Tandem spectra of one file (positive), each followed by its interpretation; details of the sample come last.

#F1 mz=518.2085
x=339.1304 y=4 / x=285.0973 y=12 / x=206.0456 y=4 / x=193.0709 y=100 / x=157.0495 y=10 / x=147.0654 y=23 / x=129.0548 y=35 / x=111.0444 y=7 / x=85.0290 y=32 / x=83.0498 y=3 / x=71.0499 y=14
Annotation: Ion C19H36NO15+, likely [M+NH4]+ of C19H32O15; structure open. RT 1.9 min.
Fragment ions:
- 71.0499 C4H7O+
- 85.0290 C4H5O2+
- 111.0444 C6H7O2+
- 129.0548 C6H9O3+
- 147.0654 C6H11O4+
- 157.0495 C7H9O4+
- 193.0709 C7H13O6+

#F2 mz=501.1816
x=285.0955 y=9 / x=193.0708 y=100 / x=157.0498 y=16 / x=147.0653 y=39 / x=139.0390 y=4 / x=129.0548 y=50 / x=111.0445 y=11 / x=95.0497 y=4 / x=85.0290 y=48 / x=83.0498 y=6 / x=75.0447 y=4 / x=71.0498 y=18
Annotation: Ion C19H33O15+, likely [M+H]+ of C19H32O15; structure open. RT 1.9 min.
Fragment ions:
- 71.0498 C4H7O+
- 75.0447 C3H7O2+
- 83.0498 C5H7O+
- 85.0290 C4H5O2+
- 111.0445 C6H7O2+
- 129.0548 C6H9O3+
- 139.0390 C7H7O3+
- 147.0653 C6H11O4+
- 157.0498 C7H9O4+
- 193.0708 C7H13O6+

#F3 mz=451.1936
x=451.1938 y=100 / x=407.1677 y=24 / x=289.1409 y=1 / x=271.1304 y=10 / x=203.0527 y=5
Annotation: Composition C21H32NaO9+; not identified further. RT 3.8 min.
Fragment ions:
- 203.0527 C6H12NaO6+
- 271.1304 C15H20NaO3+ (loss of C6H12O6)
- 407.1677 C19H28NaO8+ (loss of C2H4O)
- 451.1938 C21H32NaO9+ precursor
Possible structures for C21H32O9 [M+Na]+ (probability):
- CC1=CC2(OC3OC(CO)C(O)C(O)C3O)CC(C)(CO)C(=O)C2C(C)(O)C12CC2, p=15%
- CC1=CCC(OC2OC(CO)C(O)C(O)C2O)C(C)=CC2OC(=O)C(C)C2C(O)C1, p=6%
- something else, p=79%

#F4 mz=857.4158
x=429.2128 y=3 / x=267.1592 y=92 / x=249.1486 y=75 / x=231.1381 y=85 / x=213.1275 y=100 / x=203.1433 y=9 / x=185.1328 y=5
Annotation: Composition C42H65O18+; not identified further. RT 3.8 min.
Fragment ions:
- 185.1328 C14H17+
- 203.1433 C14H19O+
- 213.1275 C15H17O+
- 231.1381 C15H19O2+
- 249.1486 C15H21O3+
- 267.1592 C15H23O4+

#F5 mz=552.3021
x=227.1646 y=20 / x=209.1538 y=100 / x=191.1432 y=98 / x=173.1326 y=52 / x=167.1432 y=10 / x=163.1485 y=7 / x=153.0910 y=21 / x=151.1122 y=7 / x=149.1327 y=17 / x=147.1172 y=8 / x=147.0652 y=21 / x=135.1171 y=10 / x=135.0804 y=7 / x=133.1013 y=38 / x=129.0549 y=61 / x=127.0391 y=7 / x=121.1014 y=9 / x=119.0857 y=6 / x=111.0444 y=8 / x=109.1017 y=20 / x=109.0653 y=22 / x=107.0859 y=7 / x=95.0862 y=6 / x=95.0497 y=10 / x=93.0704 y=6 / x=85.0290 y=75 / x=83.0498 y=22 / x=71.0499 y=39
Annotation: Level 3: related to the [M+NH4]+ ion of a known compound, CC(C=CC1(O)C(C)CC(=O)CC1(C)C)OC1OC(COC2OCC(O)C(O)C2O)C(O)C(O)C1O, with +CH2 (+14.0157 Da). 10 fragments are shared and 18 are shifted. So [M+NH4]+ of C25H42O12. The formula is firmer than the structure. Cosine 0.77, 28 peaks. RT 3.9 min.
Fragment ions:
- 71.0499 C4H7O+
- 83.0498 C5H7O+
- 85.0290 C4H5O2+
- 93.0704 C7H9+
- 95.0497 C6H7O+
- 95.0862 C7H11+
- 107.0859 C8H11+
- 109.0653 C7H9O+
- 109.1017 C8H13+
- 111.0444 C6H7O2+
- 121.1014 C9H13+
- 129.0549 C6H9O3+
- 133.1013 C10H13+
- 135.0804 C9H11O+
- 135.1171 C10H15+
- 147.0652 C6H11O4+
- 147.1172 C11H15+
- 149.1327 C11H17+
- 151.1122 C10H15O+
- 153.0910 C9H13O2+
- 163.1485 C12H19+
- 173.1326 C13H17+
- 191.1432 C13H19O+
- 209.1538 C13H21O2+

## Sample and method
Sample origin: Arnoglossum plantagineum
Instrument: Orbitrap Fusion
Material: flower
Setting: botanical garden, adult live plants
Project: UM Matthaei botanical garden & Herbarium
